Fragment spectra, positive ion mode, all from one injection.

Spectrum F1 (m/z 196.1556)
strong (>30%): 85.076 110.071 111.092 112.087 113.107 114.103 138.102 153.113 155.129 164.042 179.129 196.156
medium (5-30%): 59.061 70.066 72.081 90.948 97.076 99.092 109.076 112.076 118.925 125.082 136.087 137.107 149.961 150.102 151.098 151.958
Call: Ion formula C9H18N5+; adduct and structure open. Retention time: 5.9 min.
Fragment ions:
  196.156 C9H18N5+ (precursor)
  179.129 C9H15N4+
  155.129 C7H15N4+
  153.113 C7H13N4+
  151.098 C7H11N4+
  150.102 C8H12N3+
  138.102 C7H12N3+
  137.107 C8H13N2+
  136.087 C7H10N3+
  125.082 C5H9N4+
  114.103 C5H12N3+
  113.107 C6H13N2+
  112.087 C5H10N3+
  111.092 C6H11N2+
  110.071 C5H8N3+
  109.076 C6H9N2+
  99.092 C5H11N2+
  97.076 C5H9N2+
  85.076 C4H9N2+
  72.081 C4H10N+
  70.066 C4H8N+
  59.061 C2H7N2+

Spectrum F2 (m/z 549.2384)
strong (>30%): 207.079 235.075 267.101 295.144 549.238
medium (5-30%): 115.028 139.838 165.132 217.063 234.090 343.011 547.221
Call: Formula only (level 4): C32H31F3N2O3, [M+H]+. Retention time: 1.9 min.
Fragment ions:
  549.238 C32H32F3N2O3+ (precursor)
  234.090 C16H12NO+
  217.063 C11H9N2O3+
  207.079 C15H11O+

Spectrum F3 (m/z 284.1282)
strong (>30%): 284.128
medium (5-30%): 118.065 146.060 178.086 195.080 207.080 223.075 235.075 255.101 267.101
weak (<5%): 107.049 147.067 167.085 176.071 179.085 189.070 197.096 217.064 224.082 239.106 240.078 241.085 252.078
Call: Ion formula C17H18NO3+; adduct and structure open. Retention time: 0.8 min.
Fragment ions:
  284.128 C17H18NO3+ (precursor)
  267.101 C17H15O3+
  255.101 C16H15O3+
  241.085 C15H13O3+
  239.106 C16H15O2+
  235.075 C16H11O2+
  223.075 C15H11O2+
  217.064 C16H9O+
  207.080 C15H11O+
  195.080 C14H11O+
  189.070 C15H9+
  179.085 C14H11+
  178.086 C10H12NO2+
  176.071 C10H10NO2+
  167.085 C13H11+
  146.060 C9H8NO+
  118.065 C8H8N+
  107.049 C7H7O+

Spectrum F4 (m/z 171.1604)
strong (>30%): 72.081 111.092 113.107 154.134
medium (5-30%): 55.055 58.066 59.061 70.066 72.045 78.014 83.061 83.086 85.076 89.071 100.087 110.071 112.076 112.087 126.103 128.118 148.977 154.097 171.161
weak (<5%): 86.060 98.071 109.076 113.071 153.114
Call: C8H19N4+; most likely C8H18N4 as [M+H]+. No structure assigned. Retention time: 5.6 min.
Fragment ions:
  171.161 C8H19N4+ (precursor)
  154.134 C8H16N3+
  128.118 C6H14N3+
  126.103 C6H12N3+
  113.107 C6H13N2+
  112.087 C5H10N3+
  111.092 C6H11N2+
  100.087 C4H10N3+
  98.071 C4H8N3+
  85.076 C4H9N2+
  83.086 C6H11+
  83.061 C4H7N2+
  72.081 C4H10N+
  70.066 C4H8N+
  59.061 C2H7N2+
  58.066 C3H8N+
  55.055 C4H7+

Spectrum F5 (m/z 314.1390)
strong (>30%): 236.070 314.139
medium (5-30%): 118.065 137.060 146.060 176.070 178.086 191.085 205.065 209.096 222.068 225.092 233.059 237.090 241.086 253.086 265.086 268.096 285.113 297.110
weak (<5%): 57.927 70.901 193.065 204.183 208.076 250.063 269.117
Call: Ion formula C18H20NO4+; adduct and structure open. Retention time: 0.8 min.
Fragment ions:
  314.139 C18H20NO4+ (precursor)
  297.110 C18H17O4+
  285.113 C17H17O4+
  269.117 C17H17O3+
  268.096 C16H14NO3+
  265.086 C17H13O3+
  253.086 C16H13O3+
  241.086 C15H13O3+
  237.090 C16H13O2+
  236.070 C15H10NO2+
  233.059 C16H9O2+
  225.092 C15H13O2+
  209.096 C15H13O+
  208.076 C14H10NO+
  205.065 C15H9O+
  193.065 C14H9O+
  191.085 C15H11+
  178.086 C10H12NO2+
  176.070 C10H10NO2+
  146.060 C9H8NO+
  137.060 C8H9O2+
  118.065 C8H8N+

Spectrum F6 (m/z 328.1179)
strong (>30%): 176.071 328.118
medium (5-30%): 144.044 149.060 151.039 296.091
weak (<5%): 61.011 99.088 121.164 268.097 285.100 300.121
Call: C18H18NO5+; most likely C18H17NO5 as [M+H]+. No structure assigned. Retention time: 1.3 min.
Fragment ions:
  328.118 C18H18NO5+ (precursor)
  300.121 C17H18NO4+
  296.091 C17H14NO4+
  268.097 C16H14NO3+
  176.071 C10H10NO2+
  151.039 C8H7O3+
  149.060 C9H9O2+
  144.044 C9H6NO+
Candidates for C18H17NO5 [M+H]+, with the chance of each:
  COc1ccc(C(=O)C2=NCCc3cc(OC)c(O)cc32)cc1O (in silico): 9%
  COc1cc(C(=O)C2=NCCc3cc(OC)c(O)cc32)ccc1O (in silico): 6%
  COc1ccc(C(=O)C2=NCCc3cc(O)c(OC)cc32)cc1O: 6%
  none of these: 79%

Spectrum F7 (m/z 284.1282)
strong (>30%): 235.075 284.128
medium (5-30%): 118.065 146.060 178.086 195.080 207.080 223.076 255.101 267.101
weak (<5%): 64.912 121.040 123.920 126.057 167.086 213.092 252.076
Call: Ion formula C17H18NO3+; adduct and structure open. Retention time: 1.8 min.
Fragment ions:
  284.128 C17H18NO3+ (precursor)
  267.101 C17H15O3+
  255.101 C16H15O3+
  235.075 C16H11O2+
  223.076 C15H11O2+
  213.092 C14H13O2+
  207.080 C15H11O+
  195.080 C14H11O+
  178.086 C10H12NO2+
  167.086 C13H11+
  146.060 C9H8NO+
  118.065 C8H8N+

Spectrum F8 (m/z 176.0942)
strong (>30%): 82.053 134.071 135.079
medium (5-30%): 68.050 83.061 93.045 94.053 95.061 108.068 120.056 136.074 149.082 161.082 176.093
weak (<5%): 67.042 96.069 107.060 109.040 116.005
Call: Ion formula C8H10N5+; adduct and structure open. Retention time: 6.2 min.
Fragment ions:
  176.093 C8H10N5+ (precursor)
  149.082 C7H9N4+
  134.071 C7H8N3+
  120.056 C6H6N3+
  95.061 C5H7N2+
  93.045 C5H5N2+
  83.061 C4H7N2+
  68.050 C4H6N+

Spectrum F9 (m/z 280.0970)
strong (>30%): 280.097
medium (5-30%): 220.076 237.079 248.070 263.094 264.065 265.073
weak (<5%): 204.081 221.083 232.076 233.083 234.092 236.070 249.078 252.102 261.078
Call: C17H14NO3+; most likely C17H13NO3 as [M+H]+. No structure assigned. Retention time: 0.9 min.
Fragment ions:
  280.097 C17H14NO3+ (precursor)
  264.065 C16H10NO3+
  252.102 C16H14NO2+
  248.070 C16H10NO2+
  236.070 C15H10NO2+
  232.076 C16H10NO+
  220.076 C15H10NO+

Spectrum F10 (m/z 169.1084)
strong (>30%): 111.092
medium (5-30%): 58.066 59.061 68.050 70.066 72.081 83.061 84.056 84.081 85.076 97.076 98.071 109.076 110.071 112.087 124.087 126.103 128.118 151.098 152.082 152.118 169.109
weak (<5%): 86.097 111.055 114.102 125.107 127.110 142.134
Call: Ion formula C7H13N4O+; adduct and structure open. Retention time: 5.4 min.
Fragment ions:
  169.109 C7H13N4O+ (precursor)
  152.082 C7H10N3O+
  151.098 C7H11N4+
  126.103 C6H12N3+
  124.087 C6H10N3+
  114.102 C5H12N3+
  112.087 C5H10N3+
  111.092 C6H11N2+
  111.055 C5H7N2O+
  110.071 C5H8N3+
  109.076 C6H9N2+
  98.071 C4H8N3+
  97.076 C5H9N2+
  86.097 C5H12N+
  85.076 C4H9N2+
  84.081 C5H10N+
  84.056 C3H6N3+
  83.061 C4H7N2+
  72.081 C4H10N+
  70.066 C4H8N+
  68.050 C4H6N+
  59.061 C2H7N2+
  58.066 C3H8N+

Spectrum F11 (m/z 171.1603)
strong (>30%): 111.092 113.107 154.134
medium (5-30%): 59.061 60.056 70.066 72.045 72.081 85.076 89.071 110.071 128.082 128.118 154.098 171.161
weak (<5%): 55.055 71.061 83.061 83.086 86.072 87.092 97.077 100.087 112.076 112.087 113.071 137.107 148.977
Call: C8H19N4+; most likely C8H18N4 as [M+H]+. No structure assigned. Retention time: 6.2 min.
Fragment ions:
  171.161 C8H19N4+ (precursor)
  154.134 C8H16N3+
  128.118 C6H14N3+
  113.107 C6H13N2+
  112.087 C5H10N3+
  111.092 C6H11N2+
  100.087 C4H10N3+
  87.092 C4H11N2+
  85.076 C4H9N2+
  83.086 C6H11+
  83.061 C4H7N2+
  72.081 C4H10N+
  71.061 C3H7N2+
  70.066 C4H8N+
  59.061 C2H7N2+
  55.055 C4H7+

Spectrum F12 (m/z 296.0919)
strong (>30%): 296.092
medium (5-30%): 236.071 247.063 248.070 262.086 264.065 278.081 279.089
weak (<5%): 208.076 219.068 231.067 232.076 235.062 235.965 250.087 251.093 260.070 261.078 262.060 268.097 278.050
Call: Ion formula C17H14NO4+; adduct and structure open. Retention time: 1.1 min.
Fragment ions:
  296.092 C17H14NO4+ (precursor)
  278.081 C17H12NO3+
  268.097 C16H14NO3+
  264.065 C16H10NO3+
  260.070 C17H10NO2+
  250.087 C16H12NO2+
  248.070 C16H10NO2+
  236.071 C15H10NO2+
  232.076 C16H10NO+
  208.076 C14H10NO+

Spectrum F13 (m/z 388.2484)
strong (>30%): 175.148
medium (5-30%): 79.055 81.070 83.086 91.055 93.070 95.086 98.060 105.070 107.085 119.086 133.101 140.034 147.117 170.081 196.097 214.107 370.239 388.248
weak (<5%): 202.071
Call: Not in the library, but it fragments like a known compound (CC=CC1C=CC2CC(C)CCC2C1(C)C(=O)c1c(O)c(CO)n(C)c1O) offset by +14.0157 = +CH2. So [M+H]+ of C23H33NO4. Treat the relationship as a lead only. Retention time: 5.4 min.
Fragment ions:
  388.248 C23H34NO4+ (precursor)
  370.239 C23H32NO3+
  214.107 C10H16NO4+
  196.097 C10H14NO3+
  175.148 C13H19+
  170.081 C8H12NO3+
  147.117 C11H15+
  140.034 C6H6NO3+
  133.101 C10H13+
  119.086 C9H11+
  107.085 C8H11+
  105.070 C8H9+
  98.060 C5H8NO+
  95.086 C7H11+
  93.070 C7H9+
  91.055 C7H7+
  83.086 C6H11+
  81.070 C6H9+
  79.055 C6H7+

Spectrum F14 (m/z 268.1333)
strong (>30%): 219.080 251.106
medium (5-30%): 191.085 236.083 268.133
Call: Ion formula C17H18NO2+; adduct and structure open. Retention time: 1.7 min.
Fragment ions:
  268.133 C17H18NO2+ (precursor)
  251.106 C17H15O2+
  219.080 C16H11O+
  191.085 C15H11+

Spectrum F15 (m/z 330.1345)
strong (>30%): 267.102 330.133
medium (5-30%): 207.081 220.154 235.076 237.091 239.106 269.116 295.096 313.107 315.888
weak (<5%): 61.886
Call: Best ion formula, uncertain: C18H20NO5+. Retention time: 0.8 min.
Fragment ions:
  330.133 C18H20NO5+ (precursor)
  313.107 C18H17O5+
  295.096 C18H15O4+
  269.116 C17H17O3+
  267.102 C17H15O3+
  239.106 C16H15O2+
  237.091 C16H13O2+
  235.076 C16H11O2+
  207.081 C15H11O+

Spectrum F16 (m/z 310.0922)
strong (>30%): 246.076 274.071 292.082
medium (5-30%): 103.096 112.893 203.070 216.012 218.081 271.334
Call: Best ion formula, uncertain: C14H16NO7+. Retention time: 1.1 min.
Fragment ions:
  292.082 C14H14NO6+
  274.071 C14H12NO5+
  246.076 C13H12NO4+
  218.081 C12H12NO3+
  216.012 C7H6NO7+
  203.070 C12H11O3+
Candidates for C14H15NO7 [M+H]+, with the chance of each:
  OC1=NC2C(O)C(O)C(O)C(O)C2c2cc3c(cc21)OCO3: 24%
  OC1=NC2C(CC(O)C(O)C2O)c2cc3c(c(O)c21)OCO3: 4%
  none of these: 72%

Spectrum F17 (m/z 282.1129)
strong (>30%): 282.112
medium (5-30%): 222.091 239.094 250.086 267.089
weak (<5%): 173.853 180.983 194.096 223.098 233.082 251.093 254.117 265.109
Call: Ion formula C17H16NO3+; adduct and structure open. Retention time: 0.8 min.
Fragment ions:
  282.112 C17H16NO3+ (precursor)
  254.117 C16H16NO2+
  250.086 C16H12NO2+
  222.091 C15H12NO+
  194.096 C14H12N+

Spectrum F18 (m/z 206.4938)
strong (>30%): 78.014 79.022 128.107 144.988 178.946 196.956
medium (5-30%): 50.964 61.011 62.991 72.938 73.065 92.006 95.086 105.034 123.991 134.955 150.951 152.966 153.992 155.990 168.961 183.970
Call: Unassigned. Retention time: 1.3 min.

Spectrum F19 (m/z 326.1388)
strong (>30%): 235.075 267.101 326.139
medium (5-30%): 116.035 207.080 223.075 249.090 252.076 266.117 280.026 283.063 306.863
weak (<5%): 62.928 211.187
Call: Ion formula C19H20NO4+; adduct and structure open. Retention time: 1.9 min.
Fragment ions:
  326.139 C19H20NO4+ (precursor)
  267.101 C17H15O3+
  266.117 C17H16NO2+
  249.090 C17H13O2+
  235.075 C16H11O2+
  223.075 C15H11O2+
  207.080 C15H11O+
  116.035 C4H6NO3+

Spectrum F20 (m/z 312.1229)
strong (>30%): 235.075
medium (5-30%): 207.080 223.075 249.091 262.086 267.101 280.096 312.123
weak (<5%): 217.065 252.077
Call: Ion formula C18H18NO4+; adduct and structure open. Class: Aporphines. Retention time: 1.8 min.
Fragment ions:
  312.123 C18H18NO4+ (precursor)
  280.096 C17H14NO3+
  267.101 C17H15O3+
  262.086 C17H12NO2+
  249.091 C17H13O2+
  235.075 C16H11O2+
  223.075 C15H11O2+
  217.065 C16H9O+
  207.080 C15H11O+

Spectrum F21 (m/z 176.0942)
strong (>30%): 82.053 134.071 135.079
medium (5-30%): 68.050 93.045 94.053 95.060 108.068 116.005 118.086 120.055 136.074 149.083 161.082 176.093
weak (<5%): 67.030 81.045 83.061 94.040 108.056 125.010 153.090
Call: Ion formula C8H10N5+; adduct and structure open. Retention time: 5.6 min.
Fragment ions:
  176.093 C8H10N5+ (precursor)
  149.083 C7H9N4+
  134.071 C7H8N3+
  120.055 C6H6N3+
  95.060 C5H7N2+
  93.045 C5H5N2+
  83.061 C4H7N2+
  68.050 C4H6N+

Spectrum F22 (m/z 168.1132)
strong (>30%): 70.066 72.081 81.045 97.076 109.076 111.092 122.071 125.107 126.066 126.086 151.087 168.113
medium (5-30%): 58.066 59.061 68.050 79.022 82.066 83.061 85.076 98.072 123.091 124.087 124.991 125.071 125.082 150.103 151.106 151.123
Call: Ion formula C8H14N3O+; adduct and structure open. Retention time: 5.8 min.
Fragment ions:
  168.113 C8H14N3O+ (precursor)
  151.087 C8H11N2O+
  150.103 C8H12N3+
  126.066 C5H8N3O+
  125.107 C7H13N2+
  125.071 C6H9N2O+
  124.087 C6H10N3+
  123.091 C7H11N2+
  122.071 C6H8N3+
  111.092 C6H11N2+
  109.076 C6H9N2+
  98.072 C4H8N3+
  97.076 C5H9N2+
  85.076 C4H9N2+
  83.061 C4H7N2+
  82.066 C5H8N+
  81.045 C4H5N2+
  72.081 C4H10N+
  70.066 C4H8N+
  68.050 C4H6N+
  59.061 C2H7N2+
  58.066 C3H8N+

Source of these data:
MS platform: LTQ Orbitrap
Preparation in this study: Pure compounds analysed on an LTQ Orbitrap in positive ionisation mode.
Method: LTQ Orbitrap, positive mode
Material: pure plant-derived natural compound
Run type: standard
Title: MSMS-Chooser-[PF021361-STds]
